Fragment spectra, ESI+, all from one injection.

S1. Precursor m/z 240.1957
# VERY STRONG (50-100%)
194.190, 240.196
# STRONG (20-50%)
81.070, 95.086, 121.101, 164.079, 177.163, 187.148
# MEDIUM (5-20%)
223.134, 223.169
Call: The ion is C14H26NO2+. tR 8.2 min.
Possible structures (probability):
  14-amino-14-oxotetradecanoic acid, NC(=O)CCCCCCCCCCCCC(=O)O as [M+H-H2O]+ (in silico): 0.11
  azacyclopentadecane-2,15-dione, O=C1CCCCCCCCCCCCC(=O)N1 as [M+H]+: 0.09
  13-cyanotridecanoic acid, N#CCCCCCCCCCCCCC(=O)O as [M+H]+: 0.05
  none of these: 0.75

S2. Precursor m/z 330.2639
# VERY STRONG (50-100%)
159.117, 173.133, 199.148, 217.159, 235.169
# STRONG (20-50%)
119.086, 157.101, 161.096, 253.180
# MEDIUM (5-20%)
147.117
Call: Likely formula C18H32O4 ([M+NH4]+, ion C18H36NO4+). tR 8.1 min.

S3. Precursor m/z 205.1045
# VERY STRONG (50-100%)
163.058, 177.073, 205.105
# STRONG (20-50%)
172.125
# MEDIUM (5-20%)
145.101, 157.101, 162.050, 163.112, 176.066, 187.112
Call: The ion is C13H17S+. tR 8.0 min.

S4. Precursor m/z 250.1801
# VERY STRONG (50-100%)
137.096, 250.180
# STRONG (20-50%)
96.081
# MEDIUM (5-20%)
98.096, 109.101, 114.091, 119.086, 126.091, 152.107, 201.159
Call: The ion is C15H24NO2+. tR 7.9 min.

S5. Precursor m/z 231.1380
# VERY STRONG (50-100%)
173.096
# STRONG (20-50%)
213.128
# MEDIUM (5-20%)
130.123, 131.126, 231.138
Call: The ion is C15H19O2+. tR 8.0 min.

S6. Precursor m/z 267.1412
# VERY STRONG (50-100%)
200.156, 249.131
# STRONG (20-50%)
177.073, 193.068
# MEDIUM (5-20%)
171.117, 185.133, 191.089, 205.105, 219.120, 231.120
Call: The ion is C15H23O2S+. tR 7.9 min.

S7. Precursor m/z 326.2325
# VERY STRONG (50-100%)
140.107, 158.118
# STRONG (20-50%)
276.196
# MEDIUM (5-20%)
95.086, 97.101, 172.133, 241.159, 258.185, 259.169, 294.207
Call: The ion is C18H32NO4+. tR 8.3 min.

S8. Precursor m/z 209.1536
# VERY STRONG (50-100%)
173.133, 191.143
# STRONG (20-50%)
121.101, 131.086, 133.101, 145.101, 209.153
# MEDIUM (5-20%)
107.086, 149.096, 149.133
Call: The ion is C13H21O2+. tR 8.3 min.

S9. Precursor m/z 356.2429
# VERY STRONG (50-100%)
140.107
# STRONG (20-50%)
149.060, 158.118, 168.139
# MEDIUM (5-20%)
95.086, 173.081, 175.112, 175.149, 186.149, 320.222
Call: Likely formula C19H33NO5 ([M+H]+, ion C19H34NO5+). tR 7.9 min.

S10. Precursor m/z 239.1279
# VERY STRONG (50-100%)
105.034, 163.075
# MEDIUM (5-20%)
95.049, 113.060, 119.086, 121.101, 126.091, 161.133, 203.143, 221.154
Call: Likely formula C13H18O4 ([M+H]+, ion C13H19O4+). tR 7.9 min.

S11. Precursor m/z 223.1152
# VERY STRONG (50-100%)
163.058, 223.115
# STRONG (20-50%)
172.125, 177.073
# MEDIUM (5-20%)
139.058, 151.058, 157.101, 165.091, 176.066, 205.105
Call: The ion is C13H19OS+. tR 8.2 min.

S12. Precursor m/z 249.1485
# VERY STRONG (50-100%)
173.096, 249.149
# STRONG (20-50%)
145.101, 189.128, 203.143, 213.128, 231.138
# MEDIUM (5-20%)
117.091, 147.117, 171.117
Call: Likely formula C15H20O3 ([M+H]+, ion C15H21O3+). tR 8.0 min.

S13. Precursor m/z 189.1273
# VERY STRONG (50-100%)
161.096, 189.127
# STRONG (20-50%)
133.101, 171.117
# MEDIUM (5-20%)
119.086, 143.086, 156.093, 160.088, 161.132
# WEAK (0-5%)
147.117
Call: The ion is C13H17O+. tR 8.2 min.

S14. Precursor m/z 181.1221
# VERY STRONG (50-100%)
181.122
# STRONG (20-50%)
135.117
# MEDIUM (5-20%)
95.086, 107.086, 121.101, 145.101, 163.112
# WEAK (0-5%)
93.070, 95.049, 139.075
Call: [M+H]+ of Dihydroactinidiolide (C11H16O2); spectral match. CC1(C)CCCC2(C)OC(=O)C=C12. tR 8.0 min.

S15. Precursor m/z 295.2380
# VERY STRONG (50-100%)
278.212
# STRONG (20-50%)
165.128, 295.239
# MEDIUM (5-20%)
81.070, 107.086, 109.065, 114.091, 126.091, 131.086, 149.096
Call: Likely formula C17H30N2O2 ([M+H]+, ion C17H31N2O2+). tR 8.1 min.

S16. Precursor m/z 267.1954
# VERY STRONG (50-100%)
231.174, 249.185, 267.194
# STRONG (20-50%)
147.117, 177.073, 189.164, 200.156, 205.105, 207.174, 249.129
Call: Likely formula C16H26O3 ([M+H]+, ion C16H27O3+). tR 8.3 min.

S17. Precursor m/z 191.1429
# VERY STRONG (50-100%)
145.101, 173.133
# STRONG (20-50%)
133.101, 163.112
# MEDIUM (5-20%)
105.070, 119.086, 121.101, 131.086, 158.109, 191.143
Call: The ion is C13H19O+. tR 8.3 min.

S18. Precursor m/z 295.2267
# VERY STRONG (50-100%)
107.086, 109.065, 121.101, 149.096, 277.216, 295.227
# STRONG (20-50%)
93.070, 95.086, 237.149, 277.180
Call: The ion is C18H31O3+. tR 8.2 min.

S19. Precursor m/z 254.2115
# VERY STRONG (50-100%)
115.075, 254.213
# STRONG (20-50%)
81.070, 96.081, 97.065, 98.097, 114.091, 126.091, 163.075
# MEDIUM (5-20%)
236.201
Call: The ion is C15H28NO2+. tR 8.2 min.

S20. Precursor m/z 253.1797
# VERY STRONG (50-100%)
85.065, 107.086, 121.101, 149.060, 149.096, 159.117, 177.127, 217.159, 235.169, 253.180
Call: Likely formula C15H24O3 ([M+H]+, ion C15H25O3+). tR 8.0 min.

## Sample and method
Source given for the study: environmental samples
Instrument: Q Exactive
Preparation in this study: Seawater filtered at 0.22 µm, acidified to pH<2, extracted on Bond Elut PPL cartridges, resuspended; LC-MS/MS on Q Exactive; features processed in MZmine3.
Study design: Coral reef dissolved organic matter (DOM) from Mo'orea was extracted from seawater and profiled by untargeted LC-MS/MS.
Setting: coral reef, Mo'orea
Material: seawater DOM (PPL extract)
Method: Q Exactive LC-MS/MS, PPL extract
Study: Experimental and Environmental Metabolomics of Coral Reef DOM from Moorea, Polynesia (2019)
